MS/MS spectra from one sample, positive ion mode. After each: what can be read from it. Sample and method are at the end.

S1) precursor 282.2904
75.0924 29 C3H11N2+
81.0705 76 C6H9+
84.0814 8 C5H10N+ (C12H26N2 lost)
95.0861 21 C7H11+ (C10H25N3 lost)
112.1125 37 C7H14N+ (C10H22N2 lost)
129.1388 24 C7H17N2+ (C10H19N lost)
137.1326 7 C10H17+ (C7H19N3 lost)
146.1653 18 C7H20N3+ (C10H16 lost)
211.2169 33 C13H27N2+ (C4H9N lost)
282.2905 100 C17H36N3+ (precursor)
Call: Ion C17H36N3+, likely [M+H]+ of C17H35N3; structure open. Estimated probability 0.98. Retention time: 467 s.
Chance of each structure for C17H35N3 [M+H]+: CC(C)=CCCC(C)=CCNCCCNCCCCN (in silico), p=0.08 | CC(C)=CCCC(C)=CCNCCCCNCCCN (in silico), p=0.06 | not listed, p=0.86

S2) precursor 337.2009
97.0289 29 C5H5O2+
123.0807 5 C8H11O+
151.0754 39 C9H11O2+ (C10H18O3 lost)
175.1117 8 C12H15O+ (C7H14O4 lost)
189.1274 12 C13H17O+ (C6H12O4 lost)
207.1380 18 C13H19O2+ (C6H10O3 lost)
217.1225 7 C14H17O2+ (C5H12O3 lost)
235.1329 100 C14H19O3+ (C5H10O2 lost)
305.1742 9
337.2009 91 C19H29O5+ (precursor)
Call: Ion C19H29O5+, likely [M+H]+ of C19H28O5; structure open. Estimated probability 0.84. Retention time: 468 s.

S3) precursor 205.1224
85.0290 21 C4H5O2+ (C9H12 lost)
93.0704 5 C7H9+ (C6H8O2 lost)
95.0860 4 C7H11+ (C6H6O2 lost)
107.0859 7 C8H11+ (C5H6O2 lost)
119.0858 9 C9H11+ (C4H6O2 lost)
121.1014 12 C9H13+ (C4H4O2 lost)
145.1012 5 C11H13+ (C2H4O2 lost)
149.1326 4 C11H17+ (C2O2 lost)
163.1118 11 C11H15O+ (C2H2O lost)
205.1224 100 C13H17O2+ (precursor)
Call: Composition C13H17O2+; not identified further. Estimated probability 1.00. Retention time: 470 s.

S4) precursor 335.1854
81.0706 17 C6H9+
107.0861 13 C8H11+
229.1227 12 C15H17O2+ (C4H10O3 lost)
247.0963 15 C14H15O4+ (C5H12O lost)
257.1534 13 C17H21O2+ (C2H6O3 lost)
271.1697 15 C18H23O2+ (CH2O2 + H2O lost)
303.1592 100 C18H23O4+ (CH4O lost)
317.1382 16
317.1754 20 C19H25O4+ (H2O lost)
335.1862 54 C19H27O5+ (precursor)
Call: Composition C19H27O5+; not identified further. Estimated probability 1.00. Retention time: 471 s.

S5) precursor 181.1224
93.0704 8 C7H9+ (C4H8O2 lost)
95.0861 7 C7H11+ (C4H6O2 lost)
107.0859 15 C8H11+ (C3H6O2 lost)
121.0651 4 C8H9O+ (C3H8O lost)
121.1015 12 C9H13+ (C2H4O2 lost)
135.1170 26 C10H15+ (CH2O2 lost)
139.0755 5 C8H11O2+ (C3H6 lost)
145.1013 7 C11H13+ (2 H2O lost)
163.1118 25 C11H15O+ (H2O lost)
181.1224 100 C11H17O2+ (precursor)
Call: [M+H]+ of Dihydroactinidiolide (C11H16O2); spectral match. CC1(C)CCCC2(C)OC(=O)C=C12 Stereochemistry is not determined. Retention time: 472 s.

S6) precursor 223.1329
83.0862 30 C6H11+ (C7H8O3 lost)
85.0290 49 C4H5O2+ (C9H14O lost)
107.0859 84 C8H11+ (C5H8O3 lost)
125.0963 100 C8H13O+ (C5H6O2 lost)
139.1118 32 C9H15O+ (C4H4O2 lost)
145.1013 21 C11H13+ (C2H6O3 lost)
149.0234 41
165.0911 12 C10H13O2+ (C3H6O lost)
181.1224 56 C11H17O2+ (C2H2O lost)
223.1330 53 C13H19O3+ (precursor)
Call: Composition C13H19O3+; not identified further. Estimated probability 1.00. Retention time: 473 s.

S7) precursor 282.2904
75.0923 28 C3H11N2+
81.0705 74 C6H9+
84.0814 7 C5H10N+ (C12H26N2 lost)
95.0860 20 C7H11+ (C10H25N3 lost)
112.1125 39 C7H14N+ (C10H22N2 lost)
129.1388 26 C7H17N2+ (C10H19N lost)
137.1326 6 C10H17+ (C7H19N3 lost)
146.1653 18 C7H20N3+ (C10H16 lost)
211.2170 33 C13H27N2+ (C4H9N lost)
282.2904 100 C17H36N3+ (precursor)
Call: Ion C17H36N3+, likely [M+H]+ of C17H35N3; structure open. Estimated probability 0.99. Retention time: 473 s.
Chance of each structure for C17H35N3 [M+H]+: CC(C)=CCCC(C)=CCNCCCNCCCCN (in silico), p=0.08 | CC(C)=CCCC(C)=CCNCCCCNCCCN (in silico), p=0.06 | not listed, p=0.86

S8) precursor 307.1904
81.0705 22 C6H9+
84.0815 15
95.0861 18 C7H11+
99.0446 67 C5H7O2+
109.0652 12 C7H9O+ (C11H18O3 lost)
119.0858 12 C9H11+ (C9H16O4 lost)
233.1173 15 C14H17O3+ (C4H10O lost)
251.1277 16 C14H19O4+ (C4H8 lost)
289.1806 38 C18H25O3+ (H2O lost)
307.1910 100 C18H27O4+ (precursor)
Call: Precursor ion composition C18H27O4+; no structure assigned. Retention time: 474 s.

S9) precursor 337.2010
97.0289 32 C5H5O2+
123.0808 5 C8H11O+
151.0755 39 C9H11O2+ (C10H18O3 lost)
175.1119 8 C12H15O+ (C7H14O4 lost)
189.1275 12 C13H17O+ (C6H12O4 lost)
207.1381 19 C13H19O2+ (C6H10O3 lost)
217.1225 6 C14H17O2+ (C5H12O3 lost)
235.1330 100 C14H19O3+ (C5H10O2 lost)
305.1739 9
337.2011 94 C19H29O5+ (precursor)
Call: Ion C19H29O5+, likely [M+H]+ of C19H28O5; structure open. Estimated probability 0.84. Retention time: 474 s.

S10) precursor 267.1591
81.0705 8 C6H9+ (C9H14O4 lost)
85.0290 94 C4H5O2+ (C11H18O2 lost)
123.1171 100 C9H15+ (C6H8O4 lost)
125.0599 17 C7H9O2+ (C8H14O2 lost)
133.1013 6
151.0753 6 C9H11O2+ (C6H12O2 lost)
189.1274 6 C13H17O+ (C2H6O3 lost)
207.1379 19 C13H19O2+ (C2H4O2 lost)
249.1480 7
267.1586 46 C15H23O4+ (precursor)
Call: Composition C15H23O4+; not identified further. Estimated probability 1.00. Retention time: 475 s.

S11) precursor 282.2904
75.0923 27 C3H11N2+
81.0705 74 C6H9+
84.0813 6 C5H10N+ (C12H26N2 lost)
95.0860 18 C7H11+ (C10H25N3 lost)
112.1124 38 C7H14N+ (C10H22N2 lost)
129.1388 26 C7H17N2+ (C10H19N lost)
137.1325 6 C10H17+ (C7H19N3 lost)
146.1652 18 C7H20N3+ (C10H16 lost)
211.2168 33 C13H27N2+ (C4H9N lost)
282.2903 100 C17H36N3+ (precursor)
Call: Ion C17H36N3+, likely [M+H]+ of C17H35N3; structure open. Estimated probability 0.99. Retention time: 479 s.
Chance of each structure for C17H35N3 [M+H]+: CC(C)=CCCC(C)=CCNCCCNCCCCN (in silico), p=0.08 | CC(C)=CCCC(C)=CCNCCCCNCCCN (in silico), p=0.06 | not listed, p=0.86

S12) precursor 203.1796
81.0705 21 C6H9+ (C9H14 lost)
95.0861 53 C7H11+ (C8H12 lost)
105.0703 29 C8H9+ (C7H14 lost)
107.0860 28 C8H11+ (C7H12 lost)
109.1016 37 C8H13+ (C7H10 lost)
119.0858 34 C9H11+ (C6H12 lost)
133.1014 73
147.1169 66 C11H15+ (C4H8 lost)
161.1325 23 C12H17+ (C3H6 lost)
203.1796 100 C15H23+ (precursor)
Call: Composition C15H23+; not identified further. Estimated probability 1.00. Retention time: 482 s.

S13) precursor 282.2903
75.0923 27 C3H11N2+
81.0705 71 C6H9+
84.0814 7 C5H10N+ (C12H26N2 lost)
95.0860 17 C7H11+ (C10H25N3 lost)
112.1124 35 C7H14N+ (C10H22N2 lost)
129.1388 25 C7H17N2+ (C10H19N lost)
137.1325 6 C10H17+ (C7H19N3 lost)
146.1652 17 C7H20N3+ (C10H16 lost)
211.2169 33 C13H27N2+ (C4H9N lost)
282.2903 100 C17H36N3+ (precursor)
Call: Composition C17H36N3+; not identified further. Estimated probability 1.00. Retention time: 485 s.

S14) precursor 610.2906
81.0707 3
84.0814 7 C5H10N+
86.0971 21 C5H12N+
93.0705 4
104.1075 88 C5H14NO+
125.0001 10
184.0736 100 C4H11FN3O4+
274.2526 3
592.2797 5 C29H35FN9O4+ (H2O lost)
610.2912 11 C29H37FN9O5+ (precursor)
Call: Formula C29H36FN9O5 ([M+H]+), rings plus double bonds: 16. No structure assigned. Retention time: 486 s.

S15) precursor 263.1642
119.0858 8 C9H11+ (C7H12O3 lost)
133.1013 7
147.0805 12 C10H11O+ (C6H12O2 lost)
161.0960 11 C11H13O+ (C5H10O2 lost)
189.0911 9 C12H13O2+ (C4H10O lost)
203.1067 22 C13H15O2+ (C3H8O lost)
203.1430 9 C14H19O+ (C2H4O2 lost)
207.1016 10 C12H15O3+ (C4H8 lost)
245.1536 8 C16H21O2+ (H2O lost)
263.1641 100 C16H23O3+ (precursor)
Call: Composition C16H23O3+; not identified further. Estimated probability 1.00. Retention time: 490 s.

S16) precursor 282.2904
75.0923 27 C3H11N2+
81.0705 71 C6H9+
95.0860 20 C7H11+ (C10H25N3 lost)
112.1124 36 C7H14N+ (C10H22N2 lost)
129.1388 25 C7H17N2+ (C10H19N lost)
146.1652 17 C7H20N3+ (C10H16 lost)
152.0705 11
194.0811 7
211.2169 32 C13H27N2+ (C4H9N lost)
282.2903 100 C17H36N3+ (precursor)
Call: Composition C17H36N3+; not identified further. Estimated probability 1.00. Retention time: 491 s.

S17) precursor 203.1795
81.0705 23 C6H9+ (C9H14 lost)
95.0860 53 C7H11+ (C8H12 lost)
105.0703 28 C8H9+ (C7H14 lost)
107.0859 29 C8H11+ (C7H12 lost)
109.1015 39 C8H13+ (C7H10 lost)
119.0858 31 C9H11+ (C6H12 lost)
133.1013 42
147.1169 55 C11H15+ (C4H8 lost)
161.1326 23 C12H17+ (C3H6 lost)
203.1795 100 C15H23+ (precursor)
Call: Composition C15H23+; not identified further. Estimated probability 1.00. Retention time: 492 s.

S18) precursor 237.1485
83.0498 29 C5H7O+ (C9H14O2 lost)
107.0860 32 C8H11+ (C6H10O3 lost)
149.1326 36 C11H17+ (C3H4O3 lost)
159.1169 32 C12H15+ (C2H6O3 lost)
177.1275 39 C12H17O+ (C2H4O2 lost)
179.1068 59 C11H15O2+ (C3H6O lost)
191.1433 26 C13H19O+ (CH2O2 lost)
195.1381 61 C12H19O2+ (C2H2O lost)
219.1379 35 C14H19O2+ (H2O lost)
237.1482 100 C14H21O3+ (precursor)
Call: Ion C14H21O3+, likely [M+H]+ of C14H20O3; structure open. Estimated probability 0.78. Retention time: 495 s.

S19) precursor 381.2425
81.0706 14 C6H9+
95.0497 23
105.0703 16 C8H9+
119.0858 15 C9H11+
145.1013 18 C11H13+
147.0805 16 C10H11O+
151.0755 19 C9H11O2+
161.0961 17 C11H13O+
173.0962 32 C12H13O+
381.2427 100 C25H33O3+ (precursor)
Call: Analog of Gestodene (C#CC1(O)C=CC2C3CCC4=CC(=O)CCC4C3CCC21CC); mass difference +70.0419, +C4H6O. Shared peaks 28, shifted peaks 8. Likely C25H32O3, observed as [M+H]+. The formula is firmer than the structure. Retention time: 496 s.

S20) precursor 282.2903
75.0924 24 C3H11N2+
81.0705 65 C6H9+
84.0814 6 C5H10N+ (C12H26N2 lost)
95.0860 21 C7H11+ (C10H25N3 lost)
112.1125 33 C7H14N+ (C10H22N2 lost)
129.1389 23 C7H17N2+ (C10H19N lost)
137.1326 5 C10H17+ (C7H19N3 lost)
146.1653 15 C7H20N3+ (C10H16 lost)
211.2169 32 C13H27N2+ (C4H9N lost)
282.2904 100 C17H36N3+ (precursor)
Call: Ion C17H36N3+, likely [M+H]+ of C17H35N3; structure open. Estimated probability 0.99. Retention time: 498 s.
Chance of each structure for C17H35N3 [M+H]+: CC(C)=CCCC(C)=CCNCCCNCCCCN (in silico), p=0.08 | CC(C)=CCCC(C)=CCNCCCCNCCCN (in silico), p=0.06 | not listed, p=0.86

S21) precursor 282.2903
75.0924 28 C3H11N2+
81.0705 71 C6H9+
84.0814 8 C5H10N+ (C12H26N2 lost)
95.0861 25 C7H11+ (C10H25N3 lost)
112.1124 36 C7H14N+ (C10H22N2 lost)
129.1388 26 C7H17N2+ (C10H19N lost)
137.1326 5 C10H17+ (C7H19N3 lost)
146.1652 17 C7H20N3+ (C10H16 lost)
211.2169 33 C13H27N2+ (C4H9N lost)
282.2904 100 C17H36N3+ (precursor)
Call: Ion C17H36N3+, likely [M+H]+ of C17H35N3; structure open. Estimated probability 0.99. Retention time: 504 s.
Chance of each structure for C17H35N3 [M+H]+: CC(C)=CCCC(C)=CCNCCCNCCCCN (in silico), p=0.08 | CC(C)=CCCC(C)=CCNCCCCNCCCN (in silico), p=0.06 | not listed, p=0.86

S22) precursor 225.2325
84.0814 14 C5H10N+ (C9H19N lost)
86.0970 8 C5H12N+ (C9H17N lost)
109.1015 5 C8H13+ (C6H16N2 lost)
138.1277 14 C9H16N+ (C5H13N lost)
140.1434 28 C9H18N+ (C5H11N lost)
154.1590 77 C10H20N+ (C4H9N lost)
157.1700 8 C9H21N2+ (C5H8 lost)
167.1066 10
208.2061 15 C14H26N+ (NH3 lost)
225.2323 100 C14H29N2+ (precursor)
Call: Ion C14H29N2+, likely [M+H]+ of C14H28N2; structure open. Estimated probability 0.92. Retention time: 508 s.

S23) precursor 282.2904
75.0924 28 C3H11N2+
81.0705 69 C6H9+
84.0814 11 C5H10N+ (C12H26N2 lost)
95.0861 25 C7H11+ (C10H25N3 lost)
112.1124 35 C7H14N+ (C10H22N2 lost)
129.1388 25 C7H17N2+ (C10H19N lost)
146.1653 14 C7H20N3+ (C10H16 lost)
211.2169 34 C13H27N2+ (C4H9N lost)
236.1107 19
282.2904 100 C17H36N3+ (precursor)
Call: Ion C17H36N3+, likely [M+H]+ of C17H35N3; structure open. Estimated probability 0.96. Retention time: 510 s.
Chance of each structure for C17H35N3 [M+H]+: CC(C)=CCCC(C)=CCNCCCNCCCCN (in silico), p=0.08 | CC(C)=CCCC(C)=CCNCCCCNCCCN (in silico), p=0.06 | not listed, p=0.86

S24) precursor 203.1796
81.0705 25 C6H9+ (C9H14 lost)
95.0860 48 C7H11+ (C8H12 lost)
105.0702 23 C8H9+ (C7H14 lost)
107.0859 25 C8H11+ (C7H12 lost)
109.1015 36 C8H13+ (C7H10 lost)
119.0858 35 C9H11+ (C6H12 lost)
133.1013 43
147.1168 50 C11H15+ (C4H8 lost)
161.1325 21 C12H17+ (C3H6 lost)
203.1795 100 C15H23+ (precursor)
Call: Composition C15H23+; not identified further. Estimated probability 1.00. Retention time: 510 s.

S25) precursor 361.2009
99.0446 8 C5H7O2+
127.0392 100 C6H7O3+
149.0598 5 C9H9O2+
159.1169 8 C12H15+
255.1015 5
269.1537 15 C18H21O2+ (C3H8O3 lost)
273.1122 12 C16H17O4+ (C5H12O lost)
311.1640 6
329.1747 20 C20H25O4+ (CH4O lost)
361.2010 57 C21H29O5+ (precursor)
Call: Composition C21H29O5+; not identified further. Estimated probability 0.98. Retention time: 510 s.

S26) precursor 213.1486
83.0861 6 C6H11+ (C6H10O3 lost)
87.0810 6 C5H11O+ (C7H10O2 lost)
97.0653 7 C6H9O+ (C6H12O2 lost)
99.0809 48 C6H11O+ (C6H10O2 lost)
109.0652 8 C7H9O+ (C5H12O2 lost)
111.0809 8 C7H11O+ (C5H10O2 lost)
127.0756 12 C7H11O2+ (C5H10O lost)
129.0910 5 C7H13O2+ (C5H8O lost)
141.0911 100 C8H13O2+ (C4H8O lost)
213.1480 4 C12H21O3+ (precursor)
Call: Composition C12H21O3+; not identified further. Estimated probability 1.00. Retention time: 512 s.

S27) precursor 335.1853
93.0703 43 C7H9+
95.0861 44 C7H11+
105.0703 43 C8H9+
107.0860 46 C8H11+
119.0857 43 C9H11+
155.1065 72 C9H15O2+ (C10H12O3 lost)
257.1541 51 C17H21O2+ (C2H6O3 lost)
303.1594 60 C18H23O4+ (CH4O lost)
317.1747 53
335.1852 100 C19H27O5+ (precursor)
Call: Composition C19H27O5+; not identified further. Estimated probability 1.00. Retention time: 516 s.

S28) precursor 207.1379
81.0705 5 C6H9+ (C7H10O2 lost)
85.0290 100 C4H5O2+ (C9H14 lost)
123.1170 62 C9H15+ (C4H4O2 lost)
151.0754 3
207.1382 11 C13H19O2+ (precursor)
Call: Composition C13H19O2+; not identified further. Estimated probability 1.00. Retention time: 517 s.

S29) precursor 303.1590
81.0705 28 C6H9+
93.0703 23 C7H9+
95.0860 23 C7H11+
107.0859 27 C8H11+ (C10H12O4 lost)
197.1323 23 C15H17+ (C3H6O4 lost)
243.1377 32 C16H19O2+ (C2H4O2 lost)
257.1542 39 C17H21O2+ (CH2O2 lost)
285.1491 47 C18H21O3+ (H2O lost)
285.1853 29
303.1595 100 C18H23O4+ (precursor)
Call: Composition C18H23O4+; not identified further. Estimated probability 1.00. Retention time: 520 s.

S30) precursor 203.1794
81.0705 20 C6H9+ (C9H14 lost)
95.0860 43 C7H11+ (C8H12 lost)
105.0703 23 C8H9+ (C7H14 lost)
107.0859 23 C8H11+ (C7H12 lost)
109.1015 32 C8H13+ (C7H10 lost)
119.0858 19 C9H11+ (C6H12 lost)
133.1013 21
147.1169 45 C11H15+ (C4H8 lost)
161.1325 14 C12H17+ (C3H6 lost)
203.1795 100 C15H23+ (precursor)
Call: Composition C15H23+; not identified further. Estimated probability 1.00. Retention time: 527 s.

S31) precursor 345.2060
105.0703 14 C8H9+
121.1013 6 C9H13+
133.0650 8 C9H9O+
137.0962 9 C9H13O+
165.0911 100 C10H13O2+ (C11H16O2 lost)
211.1118 6 C15H15O+ (C6H14O3 lost)
257.1173 6 C16H17O3+ (C5H12O lost)
313.1792 6
327.1955 6 C21H27O3+ (H2O lost)
345.2061 76 C21H29O4+ (precursor)
Call: Composition C21H29O4+; not identified further. Estimated probability 1.00. Retention time: 536 s.

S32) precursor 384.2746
91.0548 88 C7H7+
93.0704 58 C7H9+
117.0702 100 C9H9+
131.0857 79 C10H11+
133.1014 82
157.1012 56 C12H13+
161.0961 96 C11H13O+
169.1012 54 C13H13+
183.1170 70 C14H15+
201.1275 56 C14H17O+ (C7H21NO4 lost)
Call: Ion C21H38NO5+, likely [M+NH4]+ of C21H34O5; structure open. Estimated probability 0.98. Retention time: 538 s.

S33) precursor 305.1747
81.0706 25 C6H9+
119.0859 23 C9H11+ (C9H14O4 lost)
149.0963 60 C10H13O+ (C8H12O3 lost)
171.1167 23 C13H15+ (C5H10O4 lost)
227.1431 23 C16H19O+ (C2H6O3 lost)
245.1169 24
245.1535 32 C16H21O2+ (C2H4O2 lost)
259.1690 33
287.1647 51 C18H23O3+ (H2O lost)
305.1750 100 C18H25O4+ (precursor)
Call: Composition C18H25O4+; not identified further. Estimated probability 1.00. Retention time: 539 s.

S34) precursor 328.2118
149.0961 41 C10H13O+ (C7H17NO4 lost)
191.1067 15
201.1637 28 C15H21+ (C2H9NO5 lost)
219.1016 13
229.1587 65 C16H21O+ (CH9NO4 lost)
247.1692 41 C16H23O2+ (CH7NO3 lost)
257.1535 29 C17H21O2+ (H9NO3 lost)
275.1641 100 C17H23O3+ (2 H2O + NH3 lost)
293.1747 64 C17H25O4+ (H2O + NH3 lost)
311.1850 35
Call: Ion C17H30NO5+, likely [M+NH4]+ of C17H26O5; structure open. Estimated probability 1.00. Retention time: 539 s.

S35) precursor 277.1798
81.0705 7 C6H9+ (C11H16O3 lost)
95.0860 3
171.1380 12 C10H19O2+ (C7H6O lost)
179.1067 12 C11H15O2+ (C6H10O lost)
189.0909 3
203.1067 3
231.1380 7 C15H19O2+ (C2H6O lost)
235.1692 100 C15H23O2+ (C2H2O lost)
259.1331 4
277.1797 83 C17H25O3+ (precursor)
Call: Composition C17H25O3+; not identified further. Estimated probability 0.99. Retention time: 542 s.
Chance of each structure for C17H24O3 [M+H]+: (3,6-ditert-butyl-2-formylphenyl) acetate, CC(=O)Oc1c(C(C)(C)C)ccc(C(C)(C)C)c1C=O, p=0.09 | (2,6-ditert-butyl-4-formylphenyl) acetate, CC(=O)Oc1c(C(C)(C)C)cc(C=O)cc1C(C)(C)C, p=0.04 | CC(=O)OC=C1C=C(C(C)(C)C)C(=O)C(C(C)(C)C)=C1, p=0.03 | not listed, p=0.84

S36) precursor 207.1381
81.0705 3
85.0290 100 C4H5O2+ (C9H14 lost)
119.0858 2
123.1171 40 C9H15+ (C4H4O2 lost)
147.1170 2
151.0754 5 C9H11O2+ (C4H8 lost)
207.1381 36 C13H19O2+ (precursor)
Call: Composition C13H19O2+; not identified further. Estimated probability 1.00. Retention time: 544 s.

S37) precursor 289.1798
81.0705 28 C6H9+
107.0859 33 C8H11+ (C10H14O3 lost)
121.1016 31 C9H13+ (C9H12O3 lost)
149.0598 69 C9H9O2+ (C9H16O lost)
149.0961 24 C10H13O+ (C8H12O2 lost)
167.1067 34 C10H15O2+ (C8H10O lost)
229.1588 27 C16H21O+ (C2H4O2 lost)
247.1691 25 C16H23O2+ (C2H2O lost)
271.1697 74 C18H23O2+ (H2O lost)
289.1801 100 C18H25O3+ (precursor)
Call: Composition C18H25O3+; not identified further. Estimated probability 0.99. Retention time: 545 s.

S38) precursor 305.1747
121.1014 36 C9H13+ (C9H12O4 lost)
147.0806 28 C10H11O+ (C8H14O3 lost)
165.0549 22 C9H9O3+ (C9H16O lost)
165.0914 19 C10H13O2+ (C8H12O2 lost)
193.0861 17 C11H13O3+ (C7H12O lost)
207.1016 18 C12H15O3+ (C6H10O lost)
245.1537 18 C16H21O2+ (C2H4O2 lost)
259.1695 17 C17H23O2+ (CH2O2 lost)
287.1642 47 C18H23O3+ (H2O lost)
305.1749 100 C18H25O4+ (precursor)
Call: Composition C18H25O4+; not identified further. Estimated probability 1.00. Retention time: 545 s.

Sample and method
Source given for the study: environmental samples
Mass spectrometer: Q Exactive
Preparation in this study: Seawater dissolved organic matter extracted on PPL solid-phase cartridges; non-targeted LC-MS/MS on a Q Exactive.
Extract: PPL solid-phase extraction
Material: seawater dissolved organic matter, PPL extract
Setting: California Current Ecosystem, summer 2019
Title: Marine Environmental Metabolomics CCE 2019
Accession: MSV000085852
